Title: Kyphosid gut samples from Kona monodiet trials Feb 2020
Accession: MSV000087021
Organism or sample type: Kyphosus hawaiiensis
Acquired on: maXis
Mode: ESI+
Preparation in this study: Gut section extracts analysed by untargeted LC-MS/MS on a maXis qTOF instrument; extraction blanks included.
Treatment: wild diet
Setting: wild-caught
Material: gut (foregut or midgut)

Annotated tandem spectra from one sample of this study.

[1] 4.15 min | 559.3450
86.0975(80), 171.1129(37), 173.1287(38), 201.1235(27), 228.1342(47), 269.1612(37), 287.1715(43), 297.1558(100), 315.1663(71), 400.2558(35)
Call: C25H47N6O8+; most likely C25H46N6O8 as [M+H]+. No structure assigned.
Assigned peaks: 86.0975 = C5H12N+ | 171.1129 = C8H15N2O2+ | 173.1287 = C8H17N2O2+ | 201.1235 = C9H17N2O3+ | 228.1342 = C10H18N3O3+ | 287.1715 = C12H23N4O4+ | 315.1663 = C13H23N4O5+ | 400.2558 = C18H34N5O5+

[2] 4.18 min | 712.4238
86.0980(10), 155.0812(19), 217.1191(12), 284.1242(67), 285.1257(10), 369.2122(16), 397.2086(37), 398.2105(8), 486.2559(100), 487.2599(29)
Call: C33H58N7O10+; most likely C33H57N7O10 as [M+H]+. No structure assigned.
Assigned peaks: 155.0812 = C7H11N2O2+ | 217.1191 = C9H17N2O4+ | 284.1242 = C12H18N3O5+ | 369.2122 = C16H33O9+ | 486.2559 = C21H36N5O8+

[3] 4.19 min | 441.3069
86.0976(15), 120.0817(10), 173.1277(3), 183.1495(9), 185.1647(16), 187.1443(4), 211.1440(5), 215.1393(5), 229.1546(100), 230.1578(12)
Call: C22H41N4O5+; most likely C22H40N4O5 as [M+H]+. No structure assigned.
Assigned peaks: 86.0976 = C5H12N+ | 120.0817 = C8H10N+ | 183.1495 = C10H19N2O+ | 185.1647 = C10H21N2O+ | 187.1443 = C9H19N2O2+ | 211.1440 = C11H19N2O2+ | 215.1393 = C10H19N2O3+ | 229.1546 = C11H21N2O3+

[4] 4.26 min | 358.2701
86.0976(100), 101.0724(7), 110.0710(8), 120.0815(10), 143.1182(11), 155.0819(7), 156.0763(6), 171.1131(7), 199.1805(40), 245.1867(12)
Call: C18H36N3O4+; most likely C18H35N3O4 as [M+H]+. No structure assigned.
Structure candidates for C18H35N3O4 [M+H]+, most likely first: Leu-leu-leu, CC(C)CC(N)C(=O)NC(CC(C)C)C(=O)NC(CC(C)C)C(=O)O: 0.10 | none of these: 0.90
Assigned peaks: 86.0976 = C5H12N+ | 110.0710 = C5H8N3+ | 120.0815 = C8H10N+ | 143.1182 = C7H15N2O+ | 155.0819 = C7H11N2O2+ | 156.0763 = C6H10N3O2+ | 171.1131 = C8H15N2O2+ | 199.1805 = C11H23N2O+ | 245.1867 = C12H25N2O3+

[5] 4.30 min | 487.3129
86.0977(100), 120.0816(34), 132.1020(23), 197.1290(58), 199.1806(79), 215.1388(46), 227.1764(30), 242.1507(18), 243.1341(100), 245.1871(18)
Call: C23H43N4O7+; most likely C23H42N4O7 as [M+H]+. No structure assigned.
Assigned peaks: 86.0977 = C5H12N+ | 120.0816 = C8H10N+ | 132.1020 = C6H14NO2+ | 197.1290 = C10H17N2O2+ | 199.1806 = C11H23N2O+ | 215.1388 = C10H19N2O3+ | 227.1764 = C12H23N2O2+ | 242.1507 = C11H20N3O3+ | 243.1341 = C11H19N2O4+ | 245.1871 = C12H25N2O3+

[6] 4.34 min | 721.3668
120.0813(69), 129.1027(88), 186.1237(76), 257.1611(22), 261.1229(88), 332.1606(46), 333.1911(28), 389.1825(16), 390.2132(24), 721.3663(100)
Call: C36H49N8O8+; most likely C36H48N8O8 as [M+H]+. No structure assigned.
Assigned peaks: 120.0813 = C8H10N+ | 129.1027 = C6H13N2O+ | 186.1237 = C8H16N3O2+ | 257.1611 = C11H21N4O3+ | 261.1229 = C12H15N5O2+• | 332.1606 = C17H22N3O4+ | 333.1911 = C16H29O7+ | 389.1825 = C19H25N4O5+ | 390.2132 = C18H32NO8+ | 721.3663 = precursor

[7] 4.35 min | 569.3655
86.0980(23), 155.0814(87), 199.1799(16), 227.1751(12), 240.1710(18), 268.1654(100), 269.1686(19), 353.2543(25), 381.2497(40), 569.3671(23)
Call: C27H49N6O7+; most likely C27H48N6O7 as [M+H]+. No structure assigned.
Assigned peaks: 155.0814 = C7H11N2O2+ | 240.1710 = C12H22N3O2+ | 353.2543 = C17H37O7+ | 381.2497 = C19H33N4O4+ | 569.3671 = precursor

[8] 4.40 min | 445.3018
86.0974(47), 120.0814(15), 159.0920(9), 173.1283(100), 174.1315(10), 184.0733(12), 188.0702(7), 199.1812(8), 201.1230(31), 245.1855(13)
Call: C21H41N4O6+; most likely C21H40N4O6 as [M+H]+. No structure assigned.
Assigned peaks: 86.0974 = C5H12N+ | 120.0814 = C8H10N+ | 159.0920 = C10H11N2+ | 173.1283 = C8H17N2O2+ | 184.0733 = C9H12O4+• | 199.1812 = C11H23N2O+ | 201.1230 = C9H17N2O3+

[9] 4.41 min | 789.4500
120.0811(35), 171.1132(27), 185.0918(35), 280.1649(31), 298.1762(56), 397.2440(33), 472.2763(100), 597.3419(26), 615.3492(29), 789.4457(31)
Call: C38H61N8O10+; most likely C38H60N8O10 as [M+H]+. No structure assigned.
Assigned peaks: 120.0811 = C8H10N+ | 171.1132 = C8H15N2O2+ | 185.0918 = C8H13N2O3+ | 280.1649 = C12H20N6O2+• | 298.1762 = C14H24N3O4+ | 397.2440 = C18H37O9+ | 789.4457 = precursor

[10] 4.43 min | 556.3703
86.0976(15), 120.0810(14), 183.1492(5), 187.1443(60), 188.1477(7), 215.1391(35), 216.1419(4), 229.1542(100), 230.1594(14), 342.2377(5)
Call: C27H50N5O7+; most likely C27H49N5O7 as [M+H]+. No structure assigned.
Assigned peaks: 86.0976 = C5H12N+ | 120.0810 = C8H10N+ | 183.1492 = C10H19N2O+ | 187.1443 = C9H19N2O2+ | 215.1391 = C10H19N2O3+

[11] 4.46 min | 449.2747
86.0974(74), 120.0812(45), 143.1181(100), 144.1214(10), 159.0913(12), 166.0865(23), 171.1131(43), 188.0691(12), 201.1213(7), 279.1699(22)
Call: C23H37N4O5+; most likely C23H36N4O5 as [M+H]+. No structure assigned. Class: Polypeptides.
Assigned peaks: 86.0974 = C5H12N+ | 120.0812 = C8H10N+ | 143.1181 = C7H15N2O+ | 159.0913 = C10H11N2+ | 166.0865 = C9H12NO2+ | 171.1131 = C8H15N2O2+

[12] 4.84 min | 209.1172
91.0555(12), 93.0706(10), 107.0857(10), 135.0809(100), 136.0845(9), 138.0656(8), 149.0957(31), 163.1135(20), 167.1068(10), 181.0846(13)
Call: The ion is C12H17O3+.
Assigned peaks: 91.0555 = C7H7+ | 93.0706 = C7H9+ | 107.0857 = C8H11+ | 135.0809 = C9H11O+ (C3H6O2 lost) | 149.0957 = C10H13O+ (C2H4O2 lost) | 167.1068 = C10H15O2+ (C2H2O lost)

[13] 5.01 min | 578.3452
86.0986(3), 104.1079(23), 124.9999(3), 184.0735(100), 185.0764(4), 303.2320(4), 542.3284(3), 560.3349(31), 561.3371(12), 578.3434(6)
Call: C28H53NO9P+; most likely C28H52NO9P as [M+H]+. No structure assigned. Class: Glycerophospholipids.
Assigned peaks: 104.1079 = C5H14NO+ | 184.0735 = C5H15NO4P+ | 560.3349 = C28H51NO8P+ (H2O lost) | 578.3434 = precursor

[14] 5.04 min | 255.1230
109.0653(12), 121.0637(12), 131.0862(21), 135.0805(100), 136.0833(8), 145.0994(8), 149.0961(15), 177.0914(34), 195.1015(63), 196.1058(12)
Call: C13H19O5+; most likely C13H18O5 as [M+H]+. No structure assigned.
Structure candidates for C13H18O5 [M+H]+, most likely first: 3,4-dimethyl-5-carboxyethyl-2-furanbutanoic acid, Cc1c(CCCC(=O)O)oc(CCC(=O)O)c1C: 0.26 | 4-methyl-5-carboxyethyl-2-furanpentanoic acid, Cc1cc(CCCCC(=O)O)oc1CCC(=O)O: 0.11 | CC1CCC2CC(=O)OC3OC4CCC1C23OO4: 0.09 | CC12CCC3CCCC4CC(=O)OC(O1)C34OO2: 0.05 | CC12OCCC3(CCCC4CC(=O)OCC43O1)O2: 0.04 | none of these: 0.45
Assigned peaks: 109.0653 = C7H9O+ | 131.0862 = C10H11+ | 135.0805 = C9H11O+ | 149.0961 = C10H13O+ | 177.0914 = C11H13O2+ (C2H6O3 lost) | 195.1015 = C11H15O3+ (C2H4O2 lost)

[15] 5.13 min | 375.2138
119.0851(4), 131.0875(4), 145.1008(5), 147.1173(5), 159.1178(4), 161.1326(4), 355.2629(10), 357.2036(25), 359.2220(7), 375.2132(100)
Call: The ion is C20H32NaO5+.
Assigned peaks: 119.0851 = C9H11+ | 145.1008 = C11H13+ | 147.1173 = C11H15+ | 159.1178 = C12H15+ | 161.1326 = C12H17+ | 357.2036 = C20H30NaO4+ (H2O lost) | 375.2132 = precursor

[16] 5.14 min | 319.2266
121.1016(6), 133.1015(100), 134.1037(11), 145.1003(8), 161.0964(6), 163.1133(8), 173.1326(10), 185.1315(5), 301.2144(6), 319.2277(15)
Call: The ion is C20H31O3+.
Assigned peaks: 121.1016 = C9H13+ | 133.1015 = C10H13+ | 161.0964 = C11H13O+ | 173.1326 = C13H17+ | 319.2277 = precursor

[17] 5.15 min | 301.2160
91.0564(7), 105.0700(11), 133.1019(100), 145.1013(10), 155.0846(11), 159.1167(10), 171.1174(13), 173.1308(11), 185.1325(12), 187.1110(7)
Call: The ion is C20H29O2+.
Assigned peaks: 105.0700 = C8H9+ | 133.1019 = C10H13+ | 145.1013 = C11H13+ | 159.1167 = C12H15+ | 171.1174 = C13H15+ | 185.1325 = C14H17+

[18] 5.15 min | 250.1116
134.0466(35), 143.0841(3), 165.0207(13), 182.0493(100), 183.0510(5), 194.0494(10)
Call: C11H16N5S+; most likely C11H15N5S as [M+H]+. No structure assigned.
Structure candidates for C11H15N5S [M+H]+, most likely first: N-(3-methylbut-2-enyl)-2-methylsulfanyl-7H-purin-6-amine, CSc1nc(NCC=C(C)C)c2[nH]cnc2n1: 0.34 | none of these: 0.66
Assigned peaks: 134.0466 = C5H4N5+ | 182.0493 = C6H8N5S+ (C5H8 lost) | 194.0494 = C7H8N5S+ (C4H8 lost)

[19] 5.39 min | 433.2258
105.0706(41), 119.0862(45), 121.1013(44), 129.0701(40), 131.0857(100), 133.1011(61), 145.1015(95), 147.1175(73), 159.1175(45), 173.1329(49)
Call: C21H37O7S+; most likely C21H36O7S as [M+H]+. No structure assigned. Another ion of the same compound would help confirm this.
Assigned peaks: 105.0706 = C8H9+ | 119.0862 = C9H11+ | 121.1013 = C9H13+ | 129.0701 = C10H9+ | 131.0857 = C10H11+ | 133.1011 = C10H13+ | 145.1015 = C11H13+ | 147.1175 = C11H15+ | 159.1175 = C12H15+ | 173.1329 = C13H17+

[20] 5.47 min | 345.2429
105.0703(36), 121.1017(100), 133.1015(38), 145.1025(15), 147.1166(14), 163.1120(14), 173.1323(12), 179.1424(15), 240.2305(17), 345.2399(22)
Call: The ion is C22H33O3+.
Assigned peaks: 105.0703 = C8H9+ | 121.1017 = C9H13+ | 133.1015 = C10H13+ | 145.1025 = C11H13+ | 147.1166 = C11H15+ | 163.1120 = C11H15O+ | 173.1323 = C13H17+ | 345.2399 = precursor

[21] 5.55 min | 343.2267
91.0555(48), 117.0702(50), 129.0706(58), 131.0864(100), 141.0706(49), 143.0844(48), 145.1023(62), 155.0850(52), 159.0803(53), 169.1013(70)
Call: The ion is C22H31O3+.
Assigned peaks: 91.0555 = C7H7+ | 117.0702 = C9H9+ | 129.0706 = C10H9+ | 131.0864 = C10H11+ | 141.0706 = C11H9+ | 145.1023 = C11H13+ | 155.0850 = C12H11+ | 159.0803 = C11H11O+ | 169.1013 = C13H13+

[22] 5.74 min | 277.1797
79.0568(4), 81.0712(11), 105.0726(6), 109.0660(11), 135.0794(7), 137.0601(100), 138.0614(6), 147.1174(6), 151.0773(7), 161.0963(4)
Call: The ion is C17H25O3+. Another ion of the same compound would help confirm this.
Assigned peaks: 109.0660 = C7H9O+ | 137.0601 = C8H9O2+ | 147.1174 = C11H15+ | 161.0963 = C11H13O+

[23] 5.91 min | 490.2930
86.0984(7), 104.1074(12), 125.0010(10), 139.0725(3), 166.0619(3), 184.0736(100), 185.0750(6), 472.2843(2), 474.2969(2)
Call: Lipid: LPC 16:3 (C24H44NO7P, [M+H]+).
Assigned peaks: 104.1074 = C5H14NO+ | 125.0010 = C2H6O4P+ | 184.0736 = C5H15NO4P+

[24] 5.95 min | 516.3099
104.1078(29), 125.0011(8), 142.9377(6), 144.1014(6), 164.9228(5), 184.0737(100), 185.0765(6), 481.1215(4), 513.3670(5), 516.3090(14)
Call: LPC 18:4, C26H46NO7P, [M+H]+; lysophosphatidylcholine by its class-specific fragments.
Assigned peaks: 104.1078 = C5H14NO+ | 125.0011 = C2H6O4P+ | 144.1014 = C7H14NO2+ | 184.0737 = C5H15NO4P+ | 516.3090 = precursor

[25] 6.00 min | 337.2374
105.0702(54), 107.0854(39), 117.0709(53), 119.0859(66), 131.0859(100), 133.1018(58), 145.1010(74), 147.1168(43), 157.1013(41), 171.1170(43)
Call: C20H33O4+; most likely C20H32O4 as [M+H]+. No structure assigned.
Assigned peaks: 105.0702 = C8H9+ | 107.0854 = C8H11+ | 117.0709 = C9H9+ | 119.0859 = C9H11+ | 131.0859 = C10H11+ | 133.1018 = C10H13+ | 145.1010 = C11H13+ | 147.1168 = C11H15+ | 157.1013 = C12H13+ | 171.1170 = C13H15+

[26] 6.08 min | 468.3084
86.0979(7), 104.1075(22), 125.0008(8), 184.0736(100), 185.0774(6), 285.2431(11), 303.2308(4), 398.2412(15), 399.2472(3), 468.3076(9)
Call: Level 3: LPC 14:0 | C22H46NO7P | [M+H]+.
Assigned peaks: 104.1075 = C5H14NO+ | 125.0008 = C2H6O4P+ | 184.0736 = C5H15NO4P+ | 285.2431 = C17H33O3+ | 468.3076 = precursor

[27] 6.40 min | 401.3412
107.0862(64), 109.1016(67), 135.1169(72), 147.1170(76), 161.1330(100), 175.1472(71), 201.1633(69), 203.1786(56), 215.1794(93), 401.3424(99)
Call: The ion is C27H45O2+.
Structure candidates, most likely first: CC(CCCC(CO)CO)C1CCC2C3C(O)CC4CC(O)CCC4(C)C3CCC12C as [M+H-2H2O]+: 0.15 | 3beta-Hydroxy-5beta-cholestan-26-oic acid, CC(CCCC(C)C1CCC2C3CCC4CC(O)CCC4(C)C3CCC12C)C(=O)O as [M+H-H2O]+: 0.04 | none of these: 0.81
Assigned peaks: 107.0862 = C8H11+ | 109.1016 = C8H13+ | 135.1169 = C10H15+ | 147.1170 = C11H15+ | 161.1330 = C12H17+ | 215.1794 = C16H23+ | 401.3424 = precursor

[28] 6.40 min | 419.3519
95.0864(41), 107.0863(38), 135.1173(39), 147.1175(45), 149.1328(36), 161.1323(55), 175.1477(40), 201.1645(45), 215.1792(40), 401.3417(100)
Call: The ion is C27H47O3+. Class: Steroids and steroid derivatives.
Assigned peaks: 95.0864 = C7H11+ | 107.0863 = C8H11+ | 135.1173 = C10H15+ | 147.1175 = C11H15+ | 149.1328 = C11H17+ | 161.1323 = C12H17+ | 175.1477 = C13H19+ | 201.1645 = C15H21+ | 215.1792 = C16H23+ | 401.3417 = C27H45O2+ (H2O lost)

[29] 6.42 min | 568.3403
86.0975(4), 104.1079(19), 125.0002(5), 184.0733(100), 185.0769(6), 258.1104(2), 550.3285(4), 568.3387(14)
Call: Level 3: LPC 22:6 | C30H50NO7P | [M+H]+. Double-bond position and branching are not determined.
Assigned peaks: 86.0975 = C5H12N+ | 104.1079 = C5H14NO+ | 125.0002 = C2H6O4P+ | 184.0733 = C5H15NO4P+ | 568.3387 = precursor

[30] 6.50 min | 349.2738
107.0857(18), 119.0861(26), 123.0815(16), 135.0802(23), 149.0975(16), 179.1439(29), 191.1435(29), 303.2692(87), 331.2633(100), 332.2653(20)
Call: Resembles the [M+H]+ spectrum of 6-Oxocativic acid (CC1=CC(=O)C2C(C)(C)CCCC2(C)C1CCC(C)CC(=O)O, m/z 321.2424); the precursor differs by +C2H4. 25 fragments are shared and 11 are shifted. That gives C22H36O3 ([M+H]+). Treat the relationship as a lead only.
Assigned peaks: 107.0857 = C8H11+ | 119.0861 = C9H11+ | 123.0815 = C8H11O+ | 135.0802 = C9H11O+ | 179.1439 = C12H19O+ | 191.1435 = C13H19O+ | 303.2692 = C21H35O+ (CH2O2 lost) | 331.2633 = C22H35O2+ (H2O lost)

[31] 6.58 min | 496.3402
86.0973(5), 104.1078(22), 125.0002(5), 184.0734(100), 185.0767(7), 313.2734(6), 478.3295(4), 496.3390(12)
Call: Fragments are those of a lysophosphatidylcholine. Mass fits LPC 16:0, C24H50NO7P, as [M+H]+. Branching and the place of the chain on the backbone are not determined.
Assigned peaks: 86.0973 = C5H12N+ | 104.1078 = C5H14NO+ | 125.0002 = C2H6O4P+ | 184.0734 = C5H15NO4P+ | 496.3390 = precursor

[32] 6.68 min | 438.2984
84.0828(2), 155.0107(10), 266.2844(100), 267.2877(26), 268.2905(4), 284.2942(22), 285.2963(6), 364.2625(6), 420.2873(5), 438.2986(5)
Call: C21H45NO6P+; most likely C21H44NO6P as [M+H]+. No structure assigned. Class: Glycerophospholipids.
Assigned peaks: 155.0107 = C3H8O5P+ | 266.2844 = C18H36N+ | 364.2625 = C18H39NO4P+ (C3H6O2 lost) | 420.2873 = C21H43NO5P+ (H2O lost) | 438.2986 = precursor

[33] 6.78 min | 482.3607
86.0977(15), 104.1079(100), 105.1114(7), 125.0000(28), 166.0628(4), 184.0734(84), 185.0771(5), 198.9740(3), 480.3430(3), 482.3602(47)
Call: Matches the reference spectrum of LPC O-16:0: C24H52NO6P, ion [M+H]+.
Assigned peaks: 86.0977 = C5H12N+ | 104.1079 = C5H14NO+ | 125.0000 = C2H6O4P+ | 166.0628 = C5H13NO3P+ | 184.0734 = C5H15NO4P+ | 482.3602 = precursor

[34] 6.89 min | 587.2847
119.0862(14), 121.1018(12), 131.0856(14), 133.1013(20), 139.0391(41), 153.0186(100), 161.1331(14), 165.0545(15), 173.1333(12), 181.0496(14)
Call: The ion is C32H43O10+.
Assigned peaks: 119.0862 = C9H11+ | 121.1018 = C9H13+ | 131.0856 = C10H11+ | 133.1013 = C10H13+ | 139.0391 = C7H7O3+ | 153.0186 = C7H5O4+ | 161.1331 = C12H17+ | 165.0545 = C9H9O3+ | 173.1333 = C13H17+ | 181.0496 = C9H9O4+

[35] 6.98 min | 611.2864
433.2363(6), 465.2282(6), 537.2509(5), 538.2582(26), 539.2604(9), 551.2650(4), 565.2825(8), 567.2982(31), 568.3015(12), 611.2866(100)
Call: C35H39N4O6+; most likely C35H38N4O6 as [M+H]+. No structure assigned. Class: Tetrapyrroles and derivatives.
Assigned peaks: 433.2363 = C26H31N3O3+• | 465.2282 = C28H33O6+ | 537.2509 = C32H33N4O4+ (C3H6O2 lost) | 538.2582 = C32H34N4O4+• | 565.2825 = C34H37N4O4+ (CH2O2 lost) | 567.2982 = C34H39N4O4+ (CO2 lost) | 611.2866 = precursor

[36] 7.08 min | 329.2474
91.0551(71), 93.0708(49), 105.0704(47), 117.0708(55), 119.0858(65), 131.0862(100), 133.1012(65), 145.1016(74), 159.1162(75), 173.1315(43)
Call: The ion is C22H33O2+.
Assigned peaks: 91.0551 = C7H7+ | 93.0708 = C7H9+ | 105.0704 = C8H9+ | 117.0708 = C9H9+ | 119.0858 = C9H11+ | 131.0862 = C10H11+ | 133.1012 = C10H13+ | 145.1016 = C11H13+

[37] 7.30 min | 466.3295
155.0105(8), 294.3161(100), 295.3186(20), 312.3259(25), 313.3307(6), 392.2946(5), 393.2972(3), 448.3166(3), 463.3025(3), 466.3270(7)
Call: C23H49NO6P+; most likely C23H48NO6P as [M+H]+. No structure assigned.
Structure candidates for C23H48NO6P [M+H]+, most likely first: CCCCCCCCC=CCCCCCCCCNCCOP(=O)(O)OCC(O)CO (in silico): 0.09 | none of these: 0.91
Assigned peaks: 155.0105 = C3H8O5P+ | 294.3161 = C20H40N+ | 392.2946 = C20H43NO4P+ (C3H6O2 lost) | 466.3270 = precursor

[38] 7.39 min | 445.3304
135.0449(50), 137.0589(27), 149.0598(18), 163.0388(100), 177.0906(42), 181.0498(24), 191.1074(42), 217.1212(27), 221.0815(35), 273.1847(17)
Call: No annotation.
